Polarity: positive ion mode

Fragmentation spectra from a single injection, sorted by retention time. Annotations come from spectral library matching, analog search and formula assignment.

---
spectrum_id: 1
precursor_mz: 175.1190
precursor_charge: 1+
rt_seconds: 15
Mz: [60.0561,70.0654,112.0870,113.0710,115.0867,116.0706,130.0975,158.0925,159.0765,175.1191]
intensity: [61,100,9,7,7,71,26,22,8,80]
ann: [null,"C4H8N+","C5H10N3+ loss of CH5NO2","C5H9N2O+ loss of CH6N2O","C5H11N2O+ loss of CH4N2O","C5H10NO2+ from *CCCC(N)C(=O)O","C5H12N3O+ loss of CH3NO","C6H12N3O2+ loss of NH3",null,"precursor"]
Call: Arginine, C6H14N4O2, [M+H]+, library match (level 2). SMILES N=C(N)NCCCC(N)C(=O)O

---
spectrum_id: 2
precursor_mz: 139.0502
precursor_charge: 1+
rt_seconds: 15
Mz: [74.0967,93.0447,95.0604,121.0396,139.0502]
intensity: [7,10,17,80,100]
ann: [null,"C5H5N2+ loss of CH2O2","C5H7N2+ loss of CO2","C6H5N2O+ loss of H2O","precursor"]
Call: [M+H]+ of Urocanic acid (C6H6N2O2); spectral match. O=C(O)C=Cc1c[nH]cn1. (Organoheterocyclic compounds > Azoles)

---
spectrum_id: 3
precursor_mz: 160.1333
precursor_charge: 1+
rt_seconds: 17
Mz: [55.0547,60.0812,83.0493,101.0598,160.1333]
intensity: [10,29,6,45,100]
ann: ["C4H7+","C3H10N+","C5H7O+ loss of C3H11NO","C5H9O2+ loss of C3H9N","precursor"]
Call: The ion is C8H18NO2+.

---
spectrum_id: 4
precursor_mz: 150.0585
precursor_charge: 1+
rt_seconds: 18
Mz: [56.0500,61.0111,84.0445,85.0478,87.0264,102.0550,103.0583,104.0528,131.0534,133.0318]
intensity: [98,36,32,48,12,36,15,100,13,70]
ann: ["C3H6N+ loss of C2H6O2S","C2H5S+ loss of C3H7NO2","C4H6NO+ loss of CH6OS",null,"C4H7S+ loss of CH5NO2","C4H8NO2+ loss of CH4S",null,"C4H10NS+ loss of CH2O2",null,"C5H9O2S+ loss of NH3"]
Call: [M+H]+, C5H11NO2S, CSCCC(N)C(=O)O, Methionine [level 2]. Belongs to Organic acids and derivatives / Carboxylic acids and derivatives.

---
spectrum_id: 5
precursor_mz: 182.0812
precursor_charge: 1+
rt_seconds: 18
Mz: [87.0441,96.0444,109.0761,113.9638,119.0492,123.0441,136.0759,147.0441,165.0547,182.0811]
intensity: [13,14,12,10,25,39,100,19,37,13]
ann: [null,null,null,null,"C8H7O+ loss of CH5NO2","C7H7O2+ loss of C2H5NO","C8H10NO+ loss of CH2O2","C9H7O2+ loss of H2O + NH3","C9H9O3+ loss of NH3","precursor"]
Call: [M+H]+ of C9H11NO3. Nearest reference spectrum Tyrosine, NC(Cc1ccc(O)cc1)C(=O)O; the fit is partial, so an isomer is as likely.

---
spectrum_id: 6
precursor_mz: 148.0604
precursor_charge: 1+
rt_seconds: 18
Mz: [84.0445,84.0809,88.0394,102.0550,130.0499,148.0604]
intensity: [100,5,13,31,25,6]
ann: ["C4H6NO+ loss of CH2O2 + H2O",null,null,"C4H8NO2+ loss of CH2O2","C5H8NO3+ loss of H2O","precursor"]
Call: C5H9NO4, seen as [M+H]+. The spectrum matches glutamic acid, NC(CCC(=O)O)C(=O)O (MSI level 2).

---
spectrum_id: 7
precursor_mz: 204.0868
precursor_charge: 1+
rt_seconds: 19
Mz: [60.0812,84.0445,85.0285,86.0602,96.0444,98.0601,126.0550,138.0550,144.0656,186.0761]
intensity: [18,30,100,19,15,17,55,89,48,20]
ann: ["C3H10N+","C4H6NO+","C4H5O2+","C4H8NO+","C5H6NO+","C5H8NO+","C6H8NO2+ loss of C2H6O3","C7H8NO2+ loss of CH6O3","C6H10NO3+ loss of C2H4O2","C8H12NO4+ loss of H2O"]
Call: The ion is C8H14NO5+. Likely class: Organooxygen compounds. May be an in-source fragment.

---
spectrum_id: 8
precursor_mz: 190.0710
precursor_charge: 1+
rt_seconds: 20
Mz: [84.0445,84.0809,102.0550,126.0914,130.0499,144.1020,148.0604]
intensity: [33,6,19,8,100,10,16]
ann: ["C4H6NO+","C5H10N+","C4H8NO2+ loss of C3H4O3",null,"C5H8NO3+ from *CC(NC(C)=O)C(=O)O",null,"C5H10NO4+ loss of C2H2O"]
Call: N-acetyl-dl-glutamic acid, C7H11NO5, [M+H]+, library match (level 2). SMILES CC(=O)NC(CCC(=O)O)C(=O)O. Belongs to Organic acids and derivatives / Carboxylic acids and derivatives.

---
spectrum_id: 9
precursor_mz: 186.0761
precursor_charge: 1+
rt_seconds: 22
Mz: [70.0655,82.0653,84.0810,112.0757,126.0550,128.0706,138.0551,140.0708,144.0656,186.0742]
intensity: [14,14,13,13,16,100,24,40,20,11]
ann: ["C4H8N+","C5H8N+","C5H10N+","C6H10NO+ loss of C2H2O3","C6H8NO2+ loss of C2H4O2","C6H10NO2+ loss of C2H2O2","C7H8NO2+ loss of CH4O2","C7H10NO2+ loss of CH2O2","C6H10NO3+ loss of C2H2O","precursor"]
Call: The ion is C8H12NO4+. May be an in-source fragment.

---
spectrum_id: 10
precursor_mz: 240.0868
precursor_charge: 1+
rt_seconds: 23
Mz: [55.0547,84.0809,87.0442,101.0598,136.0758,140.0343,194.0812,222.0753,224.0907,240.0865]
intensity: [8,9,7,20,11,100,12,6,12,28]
ann: ["C4H7+","C5H10N+","C4H7O2+","C5H9O2+","C8H10NO+","C6H6NO3+","C10H12NO3+ loss of CH2O2","C11H12NO4+ loss of H2O",null,"precursor"]
Call: The ion is C11H14NO5+. Likely class: Pyridines and derivatives.

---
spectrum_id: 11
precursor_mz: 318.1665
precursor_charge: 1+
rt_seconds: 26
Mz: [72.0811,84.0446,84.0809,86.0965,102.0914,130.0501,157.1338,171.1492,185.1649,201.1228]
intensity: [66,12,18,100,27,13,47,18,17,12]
ann: ["C4H10N+","C4H6NO+","C5H10N+","C5H12N+","C5H12NO+","C5H8NO3+","C8H17N2O+","C9H19N2O+","C10H21N2O+","C9H17N2O3+"]
Call: Ion C13H24N3O6+, likely [M+H]+ of C13H23N3O6; structure open.

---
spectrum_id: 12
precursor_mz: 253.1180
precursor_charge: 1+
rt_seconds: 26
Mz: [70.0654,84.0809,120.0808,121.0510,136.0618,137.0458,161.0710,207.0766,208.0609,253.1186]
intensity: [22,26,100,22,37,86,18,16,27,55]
ann: ["C4H8N+","C5H10N+","C8H10N+",null,null,null,"C9H9N2O+ loss of C3H8O3","C10H11N2O3+ loss of C2H6O","C10H10NO4+ loss of C2H7N","precursor"]
Call: Ion C12H17N2O4+, likely [M+H]+ of C12H16N2O4; structure open.

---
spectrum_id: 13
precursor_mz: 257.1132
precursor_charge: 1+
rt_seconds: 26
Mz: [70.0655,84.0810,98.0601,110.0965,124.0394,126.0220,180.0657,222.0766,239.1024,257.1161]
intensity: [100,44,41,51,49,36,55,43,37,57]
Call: Unknown.

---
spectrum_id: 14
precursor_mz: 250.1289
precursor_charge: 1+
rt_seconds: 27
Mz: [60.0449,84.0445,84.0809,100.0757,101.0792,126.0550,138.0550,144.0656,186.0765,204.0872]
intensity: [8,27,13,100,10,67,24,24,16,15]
ann: ["C2H6NO+","C4H6NO+","C5H10N+","C5H10NO+",null,"C6H8NO2+","C7H8NO2+","C6H10NO3+","C8H12NO4+ loss of C2H8O2","C8H14NO5+ loss of C2H6O"]
Call: Ion C10H20NO6+, likely [M+H]+ of C10H19NO6; structure open.
Ranked candidates for C10H19NO6 [M+H]+: CCOC1OC(CO)C(O)C(O)C1NC(C)=O (0.09); CCCC(=O)NC1C(O)OC(CO)C(O)C1O (0.03); other (0.88)

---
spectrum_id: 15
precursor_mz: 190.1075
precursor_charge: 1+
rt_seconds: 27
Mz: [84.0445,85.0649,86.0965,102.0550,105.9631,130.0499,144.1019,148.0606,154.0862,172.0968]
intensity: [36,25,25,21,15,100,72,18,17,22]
ann: ["C4H6NO+","C5H9O+","C5H12N+","C4H8NO2+ loss of C4H8O2",null,"C5H8NO3+ loss of C3H8O","C7H14NO2+ loss of CH2O2","C5H10NO4+ loss of C3H6","C8H12NO2+ loss of 2 H2O","C8H14NO3+ loss of H2O"]
Call: The ion is C8H16NO4+.

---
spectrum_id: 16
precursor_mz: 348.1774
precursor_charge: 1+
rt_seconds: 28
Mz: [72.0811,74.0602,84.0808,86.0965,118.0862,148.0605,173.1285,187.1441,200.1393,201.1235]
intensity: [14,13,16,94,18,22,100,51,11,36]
ann: ["C4H10N+","C3H8NO+","C5H10N+","C5H12N+","C5H12NO2+","C5H10NO4+","C8H17N2O2+","C9H19N2O2+","C9H18N3O2+","C9H17N2O3+"]
Call: Ion C14H26N3O7+, likely [M+H]+ of C14H25N3O7; structure open.
Ranked candidates for C14H25N3O7 [M+H]+: Leu-Ser-Glu, CC(C)CC(N)C(=O)NC(CO)C(=O)NC(CCC(=O)O)C(=O)O (0.14); other (0.86)

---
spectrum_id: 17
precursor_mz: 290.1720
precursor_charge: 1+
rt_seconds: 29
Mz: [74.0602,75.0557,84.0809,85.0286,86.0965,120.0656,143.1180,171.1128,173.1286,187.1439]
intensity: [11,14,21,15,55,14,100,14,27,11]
ann: ["C3H8NO+","C2H7N2O+","C5H10N+","C4H5O2+","C5H12N+","C4H10NO3+","C7H15N2O+","C8H15N2O2+","C8H17N2O2+","C9H19N2O2+"]
Call: Ion C12H24N3O5+, likely [M+H]+ of C12H23N3O5; structure open.
Ranked candidates for C12H23N3O5 [M+H]+: Gly-Thr-Ile, CCC(C)C(NC(=O)C(NC(=O)CN)C(C)O)C(=O)O (0.08); Ser-Ala-Ile, CCC(C)C(NC(=O)C(C)NC(=O)C(N)CO)C(=O)O (0.04); Gly-Ile-Thr, CCC(C)C(NC(=O)CN)C(=O)NC(C(=O)O)C(C)O (0.04); other (0.84)

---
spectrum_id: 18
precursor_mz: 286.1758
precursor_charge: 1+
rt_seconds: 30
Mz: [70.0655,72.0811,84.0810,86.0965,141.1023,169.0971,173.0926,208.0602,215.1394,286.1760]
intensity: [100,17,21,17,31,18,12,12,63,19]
ann: ["C4H8N+","C4H10N+","C5H10N+","C5H12N+","C7H13N2O+","C8H13N2O2+","C7H13N2O3+",null,"C10H19N2O3+ loss of C3H5NO","precursor"]
Call: Ion C13H24N3O4+, likely [M+H]+ of C13H23N3O4; structure open.

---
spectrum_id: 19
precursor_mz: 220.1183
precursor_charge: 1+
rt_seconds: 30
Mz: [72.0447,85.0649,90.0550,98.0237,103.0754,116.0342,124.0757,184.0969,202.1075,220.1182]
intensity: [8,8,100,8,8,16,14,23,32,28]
ann: ["C3H6NO+","C5H9O+","C3H8NO2+","C4H4NO2+","C5H11O2+ from *C(O)C(C)(C)CO","C4H6NO3+ from *C(=O)NCCC(=O)O","C7H10NO+ loss of C2H8O4","C9H14NO3+ loss of 2 H2O","C9H16NO4+ loss of H2O","precursor"]
Call: Level 2: pantothenic acid | C9H17NO5 | [M+H]+ | CC(C)(CO)C(O)C(=O)NCCC(=O)O

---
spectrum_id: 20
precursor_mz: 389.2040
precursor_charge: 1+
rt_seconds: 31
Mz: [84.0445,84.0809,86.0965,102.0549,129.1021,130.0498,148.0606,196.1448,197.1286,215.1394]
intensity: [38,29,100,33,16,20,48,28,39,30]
ann: ["C4H6NO+","C5H10N+","C5H12N+","C4H8NO2+","C6H13N2O+","C5H8NO3+","C5H10NO4+","C10H18N3O+","C10H17N2O2+","C10H19N2O3+"]
Call: Ion C16H29N4O7+, likely [M+H]+ of C16H28N4O7; structure open. Likely class: Polypeptides.

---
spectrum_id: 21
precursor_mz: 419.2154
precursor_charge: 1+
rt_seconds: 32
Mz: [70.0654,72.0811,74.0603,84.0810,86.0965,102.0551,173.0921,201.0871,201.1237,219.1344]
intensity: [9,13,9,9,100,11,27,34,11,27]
ann: ["C4H8N+","C4H10N+","C3H8NO+","C5H10N+","C5H12N+","C4H8NO2+","C7H13N2O3+","C8H13N2O4+","C9H17N2O3+","C9H19N2O4+"]
Call: Ion C17H31N4O8+, likely [M+H]+ of C17H30N4O8; structure open. Likely class: Polypeptides.

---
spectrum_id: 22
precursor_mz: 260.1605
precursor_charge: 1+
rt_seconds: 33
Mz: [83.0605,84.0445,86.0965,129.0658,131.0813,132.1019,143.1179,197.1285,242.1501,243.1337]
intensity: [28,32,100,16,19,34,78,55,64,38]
ann: ["C4H7N2+","C4H6NO+","C5H12N+","C5H9N2O2+","C5H11N2O2+","C6H14NO2+","C7H15N2O+","C10H17N2O2+ loss of CH5NO2","C11H20N3O3+ loss of H2O","C11H19N2O4+ loss of NH3"]
Call: Ion C11H22N3O4+, likely [M+H]+ of C11H21N3O4; structure open. Likely class: Carboxylic acids and derivatives.
Ranked candidates for C11H21N3O4 [M+H]+: Gln-Ile, CCC(C)C(NC(=O)C(N)CCC(N)=O)C(=O)O (0.13); Gln-Leu, CC(C)CC(NC(=O)C(N)CCC(N)=O)C(=O)O (0.04); other (0.83)

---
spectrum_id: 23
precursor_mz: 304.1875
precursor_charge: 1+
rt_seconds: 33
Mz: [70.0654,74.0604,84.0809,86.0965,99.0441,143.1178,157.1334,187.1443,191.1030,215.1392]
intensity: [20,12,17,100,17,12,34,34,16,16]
ann: ["C4H8N+","C3H8NO+","C5H10N+","C5H12N+","C5H7O2+","C7H15N2O+","C8H17N2O+","C9H19N2O2+","C7H15N2O4+","C10H19N2O3+ loss of C3H7NO2"]
Call: Ion C13H26N3O5+, likely [M+H]+ of C13H25N3O5; structure open. Likely class: Polypeptides.
Ranked candidates for C13H25N3O5 [M+H]+: Ile-Ala-Thr, CCC(C)C(N)C(=O)NC(C)C(=O)NC(C(=O)O)C(C)O (0.24); Leu-Ala-Thr, CC(C)CC(N)C(=O)NC(C)C(=O)NC(C(=O)O)C(C)O (0.06); other (0.70)

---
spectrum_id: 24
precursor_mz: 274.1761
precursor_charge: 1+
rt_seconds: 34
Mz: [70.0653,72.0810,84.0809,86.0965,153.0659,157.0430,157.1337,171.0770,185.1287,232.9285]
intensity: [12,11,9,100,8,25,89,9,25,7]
ann: ["C4H8N+","C4H10N+","C5H10N+","C5H12N+",null,null,"C8H17N2O+","C7H11N2O3+","C9H17N2O2+ loss of C3H7NO2",null]
Call: Ion C12H24N3O4+, likely [M+H]+ of C12H23N3O4; structure open. Likely class: Polypeptides.
Ranked candidates for C12H23N3O4 [M+H]+: Ile-Ala-Ala, CCC(C)C(N)C(=O)NC(C)C(=O)NC(C)C(=O)O (0.15); Leu-Ala-Ala, CC(C)CC(N)C(=O)NC(C)C(=O)NC(C)C(=O)O (0.11); other (0.74)

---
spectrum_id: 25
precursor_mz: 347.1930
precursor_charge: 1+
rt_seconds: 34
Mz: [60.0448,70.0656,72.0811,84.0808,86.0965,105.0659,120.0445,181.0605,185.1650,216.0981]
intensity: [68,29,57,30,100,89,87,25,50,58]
ann: ["C2H6NO+","C4H8N+","C4H10N+","C5H10N+","C5H12N+","C3H9N2O2+","C7H6NO+","C8H9N2O3+","C10H21N2O+","C8H14N3O4+"]
Call: Ion C14H27N4O6+, likely [M+H]+ of C14H26N4O6; structure open.

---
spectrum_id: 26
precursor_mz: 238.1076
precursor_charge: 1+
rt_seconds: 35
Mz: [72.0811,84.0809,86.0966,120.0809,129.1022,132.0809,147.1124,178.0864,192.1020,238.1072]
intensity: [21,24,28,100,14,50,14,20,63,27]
ann: ["C4H10N+","C5H10N+","C5H12N+","C8H10N+",null,"C9H10N+",null,"C10H12NO2+ loss of C2H4O2","C11H14NO2+ loss of CH2O2","precursor"]
Call: Ion C12H16NO4+, likely [M+H]+ of C12H15NO4; structure open. Likely class: Carboxylic acids and derivatives.
Ranked candidates for C12H15NO4 [M+H]+: 2-[(2-methoxyacetyl)amino]-3-phenylpropanoic acid, COCC(=O)NC(Cc1ccccc1)C(=O)O (0.10); 2-(2-carboxyethylamino)-3-phenylpropanoic acid, O=C(O)CCNC(Cc1ccccc1)C(=O)O (in silico) (0.05); other (0.85)

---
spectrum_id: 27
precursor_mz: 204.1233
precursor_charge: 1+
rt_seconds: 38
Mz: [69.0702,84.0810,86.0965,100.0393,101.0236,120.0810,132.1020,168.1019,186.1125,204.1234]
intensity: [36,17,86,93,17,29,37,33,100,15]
ann: ["C5H9+","C5H10N+","C5H12N+","C4H6NO2+","C4H5O3+","C8H10N+ loss of CH8O4","C6H14NO2+ loss of C3H4O2","C9H14NO2+ loss of 2 H2O","C9H16NO3+ loss of H2O","precursor"]
Call: The ion is C9H18NO4+.

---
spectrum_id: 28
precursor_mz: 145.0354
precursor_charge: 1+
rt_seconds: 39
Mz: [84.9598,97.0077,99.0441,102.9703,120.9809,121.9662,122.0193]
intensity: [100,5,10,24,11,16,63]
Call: No confident match or formula.

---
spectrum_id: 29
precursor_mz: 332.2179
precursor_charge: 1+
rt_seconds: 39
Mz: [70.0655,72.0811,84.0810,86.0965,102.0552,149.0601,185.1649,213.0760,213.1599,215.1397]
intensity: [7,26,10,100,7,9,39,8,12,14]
ann: ["C4H8N+","C4H10N+","C5H10N+","C5H12N+","C4H8NO2+","C9H9O2+","C10H21N2O+",null,"C11H21N2O2+","C10H19N2O3+"]
Call: Ion C15H30N3O5+, likely [M+H]+ of C15H29N3O5; structure open.
Ranked candidates for C15H29N3O5 [M+H]+: Leu-Val-Thr, CC(C)CC(N)C(=O)NC(C(=O)NC(C(=O)O)C(C)O)C(C)C (0.08); Ile-Val-Thr, CCC(C)C(N)C(=O)NC(C(=O)NC(C(=O)O)C(C)O)C(C)C (0.03); other (0.89)

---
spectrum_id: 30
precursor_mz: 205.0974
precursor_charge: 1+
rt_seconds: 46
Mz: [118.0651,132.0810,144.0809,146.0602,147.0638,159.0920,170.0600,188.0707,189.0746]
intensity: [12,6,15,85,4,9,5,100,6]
ann: ["C8H8N+ loss of C3H5NO2","C9H10N+ loss of C2H3NO2","C10H10N+ loss of CH3NO2","C9H8NO+ loss of C2H5NO",null,"C10H11N2+ loss of CH2O2","C11H8NO+ loss of H2O + NH3","C11H10NO2+ loss of NH3",null]
Call: C11H12N2O2, seen as [M+H]+. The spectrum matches Tryptophan, NC(Cc1c[nH]c2ccccc12)C(=O)O (MSI level 2). Ambiguous: O=C(O)CNCc1c[nH]c2ccccc12 fits too.

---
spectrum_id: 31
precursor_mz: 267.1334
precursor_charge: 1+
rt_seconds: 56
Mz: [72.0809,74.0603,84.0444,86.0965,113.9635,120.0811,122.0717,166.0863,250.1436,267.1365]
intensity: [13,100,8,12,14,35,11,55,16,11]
ann: ["C4H10N+","C3H8NO+","C4H6NO+","C5H12N+",null,"C8H10N+",null,"C9H12NO2+",null,"precursor"]
Call: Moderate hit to H-Thr-Phe-OH, CC(O)C(N)C(=O)NC(Cc1ccccc1)C(=O)O; C13H18N2O4 as [M+H]+. The formula is firmer than the structure.

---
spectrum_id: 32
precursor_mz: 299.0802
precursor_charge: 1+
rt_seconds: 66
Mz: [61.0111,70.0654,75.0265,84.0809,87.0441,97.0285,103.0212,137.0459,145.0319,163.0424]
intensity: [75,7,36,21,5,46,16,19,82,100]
ann: ["C2H5S+",null,"C3H7S+",null,"C4H7O2+","C5H5O2+","C4H7OS+","C5H5N4O+ from *n1cnc2c(=O)nc[nH]c21","C6H9O2S+","C6H11O3S+ from *C1OC(CSC)C(O)C1O"]
Call: Neutral formula C11H14N4O4S ([M+H]+); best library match 5'-Methylthioinosine, SMILES CSCC1OC(n2cnc3c(=O)nc[nH]c32)C(O)C1O.

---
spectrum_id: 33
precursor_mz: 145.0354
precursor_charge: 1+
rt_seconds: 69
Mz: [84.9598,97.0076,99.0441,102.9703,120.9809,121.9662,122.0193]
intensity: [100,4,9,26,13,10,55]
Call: Unassigned.

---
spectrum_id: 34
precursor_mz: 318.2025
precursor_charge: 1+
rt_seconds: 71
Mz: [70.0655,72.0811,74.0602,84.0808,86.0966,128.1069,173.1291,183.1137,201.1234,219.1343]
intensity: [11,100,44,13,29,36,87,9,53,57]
ann: ["C4H8N+","C4H10N+","C3H8NO+","C5H10N+","C5H12N+","C7H14NO+","C8H17N2O2+","C9H15N2O2+","C9H17N2O3+","C9H19N2O4+ loss of C5H9NO"]
Call: Ion C14H28N3O5+, likely [M+H]+ of C14H27N3O5; structure open.
Ranked candidates for C14H27N3O5 [M+H]+: Val-Thr-Val, CC(C)C(N)C(=O)NC(C(=O)NC(C(=O)O)C(C)C)C(C)O (0.49); other (0.51)

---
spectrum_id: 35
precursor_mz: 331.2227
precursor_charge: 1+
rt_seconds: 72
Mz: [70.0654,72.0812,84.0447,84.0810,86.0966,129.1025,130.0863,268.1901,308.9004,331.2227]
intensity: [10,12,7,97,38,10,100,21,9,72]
ann: ["C4H8N+","C4H10N+","C4H6NO+","C5H10N+","C5H12N+","C6H13N2O+","C6H12NO2+","C15H26NO3+ loss of CH5NO2",null,"precursor"]
Call: Ion C16H31N2O5+, likely [M+H]+ of C16H30N2O5; structure open. Likely class: Carboxylic acids and derivatives.
Ranked candidates for C16H30N2O5 [M+H]+: NC(CCCCNC(=O)CCCCCCCCC(=O)O)C(=O)O (in silico) (0.12); NCCCCC(NC(=O)CCCCCCCCC(=O)O)C(=O)O (in silico) (0.07); other (0.81)

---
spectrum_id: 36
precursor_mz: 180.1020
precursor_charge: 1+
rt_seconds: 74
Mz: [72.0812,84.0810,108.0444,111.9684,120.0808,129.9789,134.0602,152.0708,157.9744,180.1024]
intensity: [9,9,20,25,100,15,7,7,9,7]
ann: ["C4H10N+","C5H10N+ loss of C5H4O2","C6H6NO+ loss of C4H8O",null,"C8H10N+ phenylalanine immonium",null,"C8H8NO+ loss of C2H6O","C8H10NO2+ loss of C2H4",null,"precursor"]
Call: C10H13NO2, seen as [M+H]+; assigned to Methyl l-phenylalaninate, COC(=O)C(N)Cc1ccccc1. Likely class: Carboxylic acids and derivatives.
Ranked candidates for C10H13NO2 [M+H]+: Methyl l-phenylalaninate, COC(=O)C(N)Cc1ccccc1 (0.93); other (0.07)

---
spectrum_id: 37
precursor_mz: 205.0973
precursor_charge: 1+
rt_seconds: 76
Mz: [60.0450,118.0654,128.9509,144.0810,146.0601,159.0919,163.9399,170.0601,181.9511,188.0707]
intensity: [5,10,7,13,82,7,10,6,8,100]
ann: [null,"C8H8N+ loss of C3H5NO2",null,"C10H10N+ loss of CH3NO2","C9H8NO+ loss of C2H5NO","C10H11N2+ loss of CH2O2",null,"C11H8NO+ loss of H2O + NH3",null,"C11H10NO2+ loss of NH3"]
Call: Level 2: Tryptophan | C11H12N2O2 | [M+H]+ | NC(Cc1c[nH]c2ccccc12)C(=O)O Ambiguous: O=C(O)CNCc1c[nH]c2ccccc12 fits too.

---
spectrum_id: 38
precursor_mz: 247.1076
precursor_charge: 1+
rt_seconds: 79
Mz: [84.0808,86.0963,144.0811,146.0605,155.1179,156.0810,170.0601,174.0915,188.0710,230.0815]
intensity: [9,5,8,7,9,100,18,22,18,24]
ann: ["C5H10N+",null,"C10H10N+","C9H8NO+",null,"C11H10N+ loss of C2H5NO3","C11H8NO+ loss of C2H7NO2","C11H12NO+ loss of C2H3NO2","C11H10NO2+ loss of C2H5NO","C13H12NO3+ loss of NH3"]
Call: Ion C13H15N2O3+, likely [M+H]+ of C13H14N2O3; structure open.
Ranked candidates for C13H14N2O3 [M+H]+: O=C(O)C1Cc2c([nH]c3ccccc23)C(CO)N1 (0.36); N-Acetyltryptophan, CC(=O)NC(Cc1c[nH]c2ccccc12)C(=O)O (0.04); other (0.60)
